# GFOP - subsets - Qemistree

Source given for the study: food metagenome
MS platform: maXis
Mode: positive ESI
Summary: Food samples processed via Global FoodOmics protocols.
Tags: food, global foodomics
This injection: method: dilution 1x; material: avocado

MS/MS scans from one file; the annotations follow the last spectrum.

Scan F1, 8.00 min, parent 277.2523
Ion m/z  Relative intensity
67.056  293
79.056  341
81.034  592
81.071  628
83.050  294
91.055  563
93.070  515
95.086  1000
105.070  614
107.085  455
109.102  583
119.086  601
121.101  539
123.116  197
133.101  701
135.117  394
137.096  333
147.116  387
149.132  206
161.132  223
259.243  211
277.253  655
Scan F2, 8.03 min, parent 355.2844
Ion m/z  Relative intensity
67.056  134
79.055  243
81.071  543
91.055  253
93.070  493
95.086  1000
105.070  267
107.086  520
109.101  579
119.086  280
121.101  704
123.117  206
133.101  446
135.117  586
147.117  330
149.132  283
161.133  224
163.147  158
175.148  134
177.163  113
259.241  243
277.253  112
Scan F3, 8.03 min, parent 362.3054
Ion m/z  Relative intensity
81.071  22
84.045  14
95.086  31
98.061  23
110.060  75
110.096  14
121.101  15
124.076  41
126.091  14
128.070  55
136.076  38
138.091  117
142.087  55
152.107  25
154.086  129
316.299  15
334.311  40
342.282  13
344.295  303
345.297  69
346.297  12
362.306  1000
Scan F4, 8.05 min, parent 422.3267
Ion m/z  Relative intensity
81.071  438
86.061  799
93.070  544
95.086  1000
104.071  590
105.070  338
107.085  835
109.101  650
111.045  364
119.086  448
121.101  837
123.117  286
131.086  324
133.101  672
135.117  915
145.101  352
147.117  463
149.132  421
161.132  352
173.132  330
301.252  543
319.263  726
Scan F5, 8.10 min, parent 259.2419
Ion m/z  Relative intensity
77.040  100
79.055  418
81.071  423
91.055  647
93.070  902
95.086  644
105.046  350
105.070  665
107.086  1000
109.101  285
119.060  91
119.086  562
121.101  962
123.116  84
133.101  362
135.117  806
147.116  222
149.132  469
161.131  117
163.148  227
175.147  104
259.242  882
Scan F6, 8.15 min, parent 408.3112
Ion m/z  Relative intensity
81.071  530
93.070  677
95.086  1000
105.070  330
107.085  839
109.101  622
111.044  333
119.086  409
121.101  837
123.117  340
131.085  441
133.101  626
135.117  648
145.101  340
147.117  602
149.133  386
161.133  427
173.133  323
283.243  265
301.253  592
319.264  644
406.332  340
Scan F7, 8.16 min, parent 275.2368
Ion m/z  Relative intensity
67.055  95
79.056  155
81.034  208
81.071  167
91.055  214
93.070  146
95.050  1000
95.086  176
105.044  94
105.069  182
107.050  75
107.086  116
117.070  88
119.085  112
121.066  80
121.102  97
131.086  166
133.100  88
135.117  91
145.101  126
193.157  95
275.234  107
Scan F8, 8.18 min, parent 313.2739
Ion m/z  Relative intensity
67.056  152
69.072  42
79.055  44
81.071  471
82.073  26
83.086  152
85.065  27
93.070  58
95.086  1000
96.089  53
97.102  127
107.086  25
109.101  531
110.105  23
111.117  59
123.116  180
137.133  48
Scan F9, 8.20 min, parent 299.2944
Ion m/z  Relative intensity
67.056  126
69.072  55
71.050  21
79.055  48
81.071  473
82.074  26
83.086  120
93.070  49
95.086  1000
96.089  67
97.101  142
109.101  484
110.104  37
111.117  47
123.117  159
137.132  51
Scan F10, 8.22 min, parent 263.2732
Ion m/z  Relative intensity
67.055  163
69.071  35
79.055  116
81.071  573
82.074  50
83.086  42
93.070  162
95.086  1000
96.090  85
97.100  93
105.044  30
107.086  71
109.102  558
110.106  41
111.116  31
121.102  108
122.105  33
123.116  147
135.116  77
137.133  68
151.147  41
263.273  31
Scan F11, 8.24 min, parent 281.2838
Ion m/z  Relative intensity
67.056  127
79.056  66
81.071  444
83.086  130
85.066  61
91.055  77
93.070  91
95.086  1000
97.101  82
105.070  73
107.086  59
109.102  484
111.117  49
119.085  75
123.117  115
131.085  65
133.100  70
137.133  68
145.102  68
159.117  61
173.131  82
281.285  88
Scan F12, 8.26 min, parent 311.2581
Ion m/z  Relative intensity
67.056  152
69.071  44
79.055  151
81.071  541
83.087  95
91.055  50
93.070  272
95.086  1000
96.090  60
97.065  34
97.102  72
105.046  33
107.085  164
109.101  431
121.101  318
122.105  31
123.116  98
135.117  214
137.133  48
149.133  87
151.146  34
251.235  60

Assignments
F1 (277.2523): Ion formula C19H33O+; adduct and structure open.
Peak formulas, by exact mass: m/z 277.253 C19H33O+ precursor | m/z 259.243 C19H31+ | m/z 161.132 C12H17+ | m/z 147.116 C11H15+ | m/z 137.096 C9H13O+ | m/z 133.101 C10H13+ | m/z 123.116 C9H15+ | m/z 119.086 C9H11+ | m/z 109.102 C8H13+ | m/z 107.085 C8H11+ | m/z 105.070 C8H9+ | m/z 95.086 C7H11+ | m/z 93.070 C7H9+ | m/z 81.071 C6H9+ | m/z 81.034 C5H5O+
F2 (355.2844): Likely formula C21H38O4 ([M+H]+, ion C21H39O4+). Confidence 0.73.
Peak formulas, by exact mass: m/z 277.253 C19H33O+ | m/z 259.241 C19H31+ | m/z 177.163 C13H21+ | m/z 175.148 C13H19+ | m/z 163.147 C12H19+ | m/z 161.133 C12H17+ | m/z 149.132 C11H17+ | m/z 147.117 C11H15+ | m/z 133.101 C10H13+ | m/z 123.117 C9H15+ | m/z 119.086 C9H11+ | m/z 109.101 C8H13+ | m/z 107.086 C8H11+ | m/z 105.070 C8H9+ | m/z 95.086 C7H11+ | m/z 93.070 C7H9+ | m/z 91.055 C7H7+ | m/z 81.071 C6H9+ | m/z 79.055 C6H7+
F3 (362.3054): Ion formula C23H40NO2+; adduct and structure open. Confidence 0.98.
Peak formulas, by exact mass: m/z 362.306 C23H40NO2+ precursor | m/z 344.295 C23H38NO+ | m/z 334.311 C22H40NO+ | m/z 316.299 C22H38N+ | m/z 154.086 C8H12NO2+ | m/z 152.107 C9H14NO+ | m/z 142.087 C7H12NO2+ | m/z 138.091 C8H12NO+ | m/z 136.076 C8H10NO+ | m/z 128.070 C6H10NO2+ | m/z 126.091 C7H12NO+ | m/z 124.076 C7H10NO+ | m/z 110.096 C7H12N+ | m/z 110.060 C6H8NO+ | m/z 98.061 C5H8NO+ | m/z 95.086 C7H11+ | m/z 84.045 C4H6NO+ | m/z 81.071 C6H9+
F4 (422.3267): Ion formula C25H44NO4+; adduct and structure open. Confidence 0.97.
Peak formulas, by exact mass: m/z 319.263 C21H35O2+ | m/z 301.252 C21H33O+ | m/z 173.132 C13H17+ | m/z 161.132 C12H17+ | m/z 149.132 C11H17+ | m/z 147.117 C11H15+ | m/z 145.101 C11H13+ | m/z 133.101 C10H13+ | m/z 131.086 C10H11+ | m/z 123.117 C9H15+ | m/z 119.086 C9H11+ | m/z 111.045 C6H7O2+ | m/z 109.101 C8H13+ | m/z 107.085 C8H11+ | m/z 105.070 C8H9+ | m/z 104.071 C4H10NO2+ | m/z 95.086 C7H11+ | m/z 93.070 C7H9+ | m/z 86.061 C4H8NO+
F5 (259.2419): Ion formula C19H31+; adduct and structure open.
Peak formulas, by exact mass: m/z 259.242 C19H31+ precursor | m/z 175.147 C13H19+ | m/z 163.148 C12H19+ | m/z 149.132 C11H17+ | m/z 133.101 C10H13+ | m/z 119.086 C9H11+ | m/z 109.101 C8H13+ | m/z 107.086 C8H11+ | m/z 105.070 C8H9+ | m/z 95.086 C7H11+ | m/z 93.070 C7H9+ | m/z 91.055 C7H7+ | m/z 77.040 C6H5+
F6 (408.3112): Ion formula C24H42NO4+; adduct and structure open. Confidence 0.98.
Peak formulas, by exact mass: m/z 319.264 C21H35O2+ | m/z 301.253 C21H33O+ | m/z 283.243 C21H31+ | m/z 173.133 C13H17+ | m/z 161.133 C12H17+ | m/z 149.133 C11H17+ | m/z 147.117 C11H15+ | m/z 145.101 C11H13+ | m/z 133.101 C10H13+ | m/z 131.085 C10H11+ | m/z 123.117 C9H15+ | m/z 119.086 C9H11+ | m/z 111.044 C6H7O2+ | m/z 109.101 C8H13+ | m/z 107.085 C8H11+ | m/z 105.070 C8H9+ | m/z 95.086 C7H11+ | m/z 93.070 C7H9+ | m/z 81.071 C6H9+
F7 (275.2368): Ion formula C19H31O+; adduct and structure open.
Peak formulas, by exact mass: m/z 275.234 C19H31O+ precursor | m/z 145.101 C11H13+ | m/z 133.100 C10H13+ | m/z 131.086 C10H11+ | m/z 119.085 C9H11+ | m/z 117.070 C9H9+ | m/z 107.086 C8H11+ | m/z 107.050 C7H7O+ | m/z 105.069 C8H9+ | m/z 95.086 C7H11+ | m/z 95.050 C6H7O+ | m/z 93.070 C7H9+ | m/z 91.055 C7H7+ | m/z 81.071 C6H9+ | m/z 81.034 C5H5O+ | m/z 67.055 C5H7+
F8 (313.2739): Likely formula C19H36O3 ([M+H]+, ion C19H37O3+).
Peak formulas, by exact mass: m/z 137.133 C10H17+ | m/z 123.116 C9H15+ | m/z 111.117 C8H15+ | m/z 109.101 C8H13+ | m/z 97.102 C7H13+ | m/z 95.086 C7H11+ | m/z 93.070 C7H9+ | m/z 83.086 C6H11+ | m/z 81.071 C6H9+ | m/z 79.055 C6H7+
F9 (299.2944): Likely formula C19H38O2 ([M+H]+, ion C19H39O2+).
Peak formulas, by exact mass: m/z 137.132 C10H17+ | m/z 123.117 C9H15+ | m/z 111.117 C8H15+ | m/z 109.101 C8H13+ | m/z 97.101 C7H13+ | m/z 95.086 C7H11+ | m/z 93.070 C7H9+ | m/z 83.086 C6H11+ | m/z 81.071 C6H9+ | m/z 79.055 C6H7+
Candidates for C19H38O2 [M+H]+, with the chance of each: 10-hydroxynonadecan-2-one, CCCCCCCCCC(O)CCCCCCCC(C)=O: 0.11 | 11-hydroxynonadecan-2-one, CCCCCCCCC(O)CCCCCCCCC(C)=O: 0.03 | other: 0.86
F10 (263.2732): Ion formula C19H35+; adduct and structure open. Confidence 0.99.
Peak formulas, by exact mass: m/z 263.273 C19H35+ precursor | m/z 137.133 C10H17+ | m/z 123.116 C9H15+ | m/z 109.102 C8H13+ | m/z 107.086 C8H11+ | m/z 97.100 C7H13+ | m/z 95.086 C7H11+ | m/z 93.070 C7H9+ | m/z 83.086 C6H11+ | m/z 81.071 C6H9+ | m/z 79.055 C6H7+ | m/z 67.055 C5H7+
F11 (281.2838): Ion formula C19H37O+; adduct and structure open. Confidence 1.00.
Peak formulas, by exact mass: m/z 281.285 C19H37O+ precursor | m/z 137.133 C10H17+ | m/z 123.117 C9H15+ | m/z 111.117 C8H15+ | m/z 109.102 C8H13+ | m/z 107.086 C8H11+ | m/z 97.101 C7H13+ | m/z 95.086 C7H11+ | m/z 93.070 C7H9+ | m/z 85.066 C5H9O+ | m/z 83.086 C6H11+ | m/z 81.071 C6H9+
F12 (311.2581): Ion formula C19H35O3+; adduct and structure open. Class: Fatty Acyls.
Peak formulas, by exact mass: m/z 149.133 C11H17+ | m/z 137.133 C10H17+ | m/z 123.116 C9H15+ | m/z 109.101 C8H13+ | m/z 107.085 C8H11+ | m/z 97.102 C7H13+ | m/z 95.086 C7H11+ | m/z 93.070 C7H9+ | m/z 91.055 C7H7+ | m/z 81.071 C6H9+ | m/z 79.055 C6H7+
